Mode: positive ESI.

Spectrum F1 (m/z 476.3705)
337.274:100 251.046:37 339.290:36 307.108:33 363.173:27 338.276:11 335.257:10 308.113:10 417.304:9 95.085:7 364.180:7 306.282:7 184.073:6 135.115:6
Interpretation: Ion formula C27H51NNaO4+; adduct and structure open. This ion alone may not settle the call. It comes off at 8.2 min.
Assigned peaks: 335.257 = C19H36NaO3+; 337.274 = C19H38NaO3+; 339.290 = C21H39O3+

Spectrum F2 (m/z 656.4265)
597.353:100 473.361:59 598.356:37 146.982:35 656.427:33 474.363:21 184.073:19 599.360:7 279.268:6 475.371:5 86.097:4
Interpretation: Ion C33H64NNaO8P+, likely [M+Na]+ of C33H64NO8P; structure open. Class: Glycerophospholipids. It comes off at 8.2 min.
Assigned peaks: 86.097 = C5H12N+; 146.982 = C2H5NaO4P+; 473.361 = C28H50NaO4+; 597.353 = C30H55NaO8P+ (loss of C3H9N); 656.427 = precursor

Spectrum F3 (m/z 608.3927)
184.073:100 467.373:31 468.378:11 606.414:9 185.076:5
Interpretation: Ion formula C30H59NO9P+; adduct and structure open. Class: Glycerophospholipids. It comes off at 8.2 min.

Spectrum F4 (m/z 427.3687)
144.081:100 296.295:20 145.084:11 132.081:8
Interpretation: Ion C28H47N2O+, likely [M+H]+ of C28H46N2O; structure open. It comes off at 8.4 min.
Assigned peaks: 132.081 = C9H10N+; 144.081 = C10H10N+

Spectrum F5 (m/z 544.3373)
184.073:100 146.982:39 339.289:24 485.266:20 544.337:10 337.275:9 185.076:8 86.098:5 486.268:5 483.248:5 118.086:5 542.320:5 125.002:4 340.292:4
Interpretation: Ion formula C26H52NNaO7P+; adduct and structure open. It comes off at 8.4 min.
Assigned peaks: 118.086 = C5H12NO2+; 146.982 = C2H5NaO4P+; 337.275 = C21H37O3+; 339.289 = C19H40NaO3+; 485.266 = C23H43NaO7P+ (loss of C3H9N); 544.337 = precursor

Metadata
Source given for the study: food metagenome
Instrument: maXis
Preparation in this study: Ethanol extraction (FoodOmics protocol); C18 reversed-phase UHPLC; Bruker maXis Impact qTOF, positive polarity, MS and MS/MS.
Study design: Food and beverage samples (tea, coffee, tomato, meat, milk and yogurt) were profiled by untargeted LC-MS/MS as part of a FoodOmics class project. The design is mainly a survey of food types, with some time-course tomato samples.
Method: C18 reversed-phase UHPLC, maXis Impact, positive mode
Extract: ethanol
Material: beef
Study: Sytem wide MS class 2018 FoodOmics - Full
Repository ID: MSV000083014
